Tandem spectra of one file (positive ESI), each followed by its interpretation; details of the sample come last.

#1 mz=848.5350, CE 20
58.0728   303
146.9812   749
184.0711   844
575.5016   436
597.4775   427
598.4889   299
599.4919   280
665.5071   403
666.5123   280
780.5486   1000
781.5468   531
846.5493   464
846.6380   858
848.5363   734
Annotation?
No annotation. Retention time: 17.4 min.

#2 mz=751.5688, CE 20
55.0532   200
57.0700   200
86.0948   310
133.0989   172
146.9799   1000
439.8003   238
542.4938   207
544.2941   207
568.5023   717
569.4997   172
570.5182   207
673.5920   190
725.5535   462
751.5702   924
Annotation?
Lipid SM 36:2;O2 (C41H81N2O6P, [M+Na]+); chains and positions are not fixed. Another ion of the same compound would help confirm this. Retention time: 17.4 min.
Assigned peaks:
751.5702 precursor
570.5182 C36H69NNaO2+
568.5023 C36H67NNaO2+
57.0700 C4H9+
55.0532 C4H7+

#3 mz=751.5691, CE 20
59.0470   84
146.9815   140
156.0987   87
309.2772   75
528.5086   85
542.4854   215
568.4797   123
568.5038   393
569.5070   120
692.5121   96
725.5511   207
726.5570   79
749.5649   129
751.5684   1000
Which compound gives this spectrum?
Lipid SM 36:2;O2 (C41H81N2O6P, [M+Na]+); chains and positions are not fixed. Another ion of the same compound would help confirm this. Retention time: 17.4 min.
Assigned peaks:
725.5511 C39H79N2NaO6P+ (C2H2 lost)
568.5038 C36H67NNaO2+
568.4797 C32H68NNaO3P+
528.5086 C34H67NNaO+
309.2772 C20H37O2+
156.0987 C6H15NNaO2+
146.9815 C2H5NaO4P+

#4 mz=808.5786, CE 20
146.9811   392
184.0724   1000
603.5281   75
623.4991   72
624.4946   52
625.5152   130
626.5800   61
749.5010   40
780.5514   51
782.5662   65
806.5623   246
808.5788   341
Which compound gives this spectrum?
Unassigned. Retention time: 17.4 min.

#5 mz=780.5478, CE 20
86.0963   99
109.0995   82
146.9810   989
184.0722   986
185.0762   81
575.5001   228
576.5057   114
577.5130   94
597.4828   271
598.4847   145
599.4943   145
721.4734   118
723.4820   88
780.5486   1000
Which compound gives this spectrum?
Composition C42H80NNaO8P+; not identified further. Retention time: 17.5 min.
Assigned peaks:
780.5486 precursor
721.4734 C39H71NaO8P+ (C3H9N lost)
577.5130 C35H70NaO4+
146.9810 C2H5NaO4P+
86.0963 C5H12N+

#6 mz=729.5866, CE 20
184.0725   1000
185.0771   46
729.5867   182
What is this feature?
sphingomyelin; SM 36:2;O2; C41H81N2O6P; [M+H]+. Retention time: 17.5 min.
Assigned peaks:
729.5867 precursor
184.0725 C5H15NO4P+

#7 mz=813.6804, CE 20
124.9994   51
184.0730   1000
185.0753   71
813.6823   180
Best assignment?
Lipid SM 42:2;O2 (C47H93N2O6P, [M+H]+); chains and positions are not fixed. Retention time: 17.5 min.
Assigned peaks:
813.6823 precursor
184.0730 C5H15NO4P+
124.9994 C2H6O4P+

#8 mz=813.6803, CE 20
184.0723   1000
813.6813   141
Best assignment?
Level 3: SM 42:2;O2 | C47H93N2O6P | [M+H]+. Retention time: 17.5 min.
Assigned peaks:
813.6813 precursor
184.0723 C5H15NO4P+

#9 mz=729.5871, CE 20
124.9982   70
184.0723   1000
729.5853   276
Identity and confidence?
sphingomyelin; SM 36:2;O2; C41H81N2O6P; [M+H]+. Only the total of carbons and double bonds is known. Retention time: 17.5 min.
Assigned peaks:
729.5853 precursor
184.0723 C5H15NO4P+
124.9982 C4HN2O3+

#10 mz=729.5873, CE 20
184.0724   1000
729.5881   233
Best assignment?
SM 36:2;O2, C41H81N2O6P, [M+H]+; sphingomyelin by its class-specific fragments. Retention time: 17.5 min.
Assigned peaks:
729.5881 precursor
184.0724 C5H15NO4P+

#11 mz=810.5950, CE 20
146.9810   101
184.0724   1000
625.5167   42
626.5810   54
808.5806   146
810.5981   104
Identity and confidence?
C46H85NO8P+; most likely C46H84NO8P as [M+H]+. No structure assigned. Likely class: Glycerophospholipids. Retention time: 17.5 min.
Assigned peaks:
810.5981 precursor
625.5167 C41H69O4+
184.0724 C5H15NO4P+

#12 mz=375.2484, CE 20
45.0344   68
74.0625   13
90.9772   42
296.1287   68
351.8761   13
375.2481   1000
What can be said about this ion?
Unknown. Retention time: 17.5 min.

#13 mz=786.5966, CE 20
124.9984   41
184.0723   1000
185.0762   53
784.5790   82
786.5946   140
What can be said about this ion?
Composition C44H85NO8P+; not identified further. Retention time: 17.5 min.
Assigned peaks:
786.5946 precursor
184.0723 C5H15NO4P+
124.9984 C2H6O4P+

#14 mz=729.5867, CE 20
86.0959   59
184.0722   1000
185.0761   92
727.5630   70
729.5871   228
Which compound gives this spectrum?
Lipid: SM 36:2;O2 (C41H81N2O6P, [M+H]+). Retention time: 17.5 min.
Assigned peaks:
729.5871 precursor
184.0722 C5H15NO4P+
86.0959 C5H12N+

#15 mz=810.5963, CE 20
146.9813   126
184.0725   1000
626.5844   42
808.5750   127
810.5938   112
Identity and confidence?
C46H85NO8P+; most likely C46H84NO8P as [M+H]+. No structure assigned. Retention time: 17.5 min.
Assigned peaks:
810.5938 precursor
626.5844 C42H76NO2+
184.0725 C5H15NO4P+

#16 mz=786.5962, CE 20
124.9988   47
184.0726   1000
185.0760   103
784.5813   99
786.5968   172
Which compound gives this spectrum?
phosphatidylcholine; PC 36:2; C44H84NO8P; [M+H]+. Retention time: 17.5 min.
Assigned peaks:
786.5968 precursor
184.0726 C5H15NO4P+
124.9988 C2H6O4P+

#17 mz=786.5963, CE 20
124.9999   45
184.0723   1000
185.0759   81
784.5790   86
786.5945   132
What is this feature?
Lipid: PC 36:2 (C44H84NO8P, [M+H]+). Retention time: 17.6 min.
Assigned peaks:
786.5945 precursor
184.0723 C5H15NO4P+
124.9999 C2H6O4P+

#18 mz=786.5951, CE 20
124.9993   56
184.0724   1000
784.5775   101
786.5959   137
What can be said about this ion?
Fragments are those of a phosphatidylcholine. Mass fits PC 36:2, C44H84NO8P, as [M+H]+. Only the total of carbons and double bonds is known. Retention time: 17.6 min.
Assigned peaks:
786.5959 precursor
184.0724 C5H15NO4P+
124.9993 C2H6O4P+

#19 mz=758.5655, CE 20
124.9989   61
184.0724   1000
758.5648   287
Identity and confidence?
Lipid: PC 34:2 (C42H80NO8P, [M+H]+). Retention time: 17.6 min.
Assigned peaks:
758.5648 precursor
184.0724 C5H15NO4P+
124.9989 C2H6O4P+

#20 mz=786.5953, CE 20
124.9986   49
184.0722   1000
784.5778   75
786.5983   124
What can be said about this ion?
Level 3: PC 36:2 | C44H84NO8P | [M+H]+. Retention time: 17.6 min.
Assigned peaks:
786.5983 precursor
184.0722 C5H15NO4P+
124.9986 C2H6O4P+

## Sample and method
Species: Homo sapiens
Acquired on: Bruker TIMS tof MS
Extract: FASP residue (concentrate)
Material: urine
Run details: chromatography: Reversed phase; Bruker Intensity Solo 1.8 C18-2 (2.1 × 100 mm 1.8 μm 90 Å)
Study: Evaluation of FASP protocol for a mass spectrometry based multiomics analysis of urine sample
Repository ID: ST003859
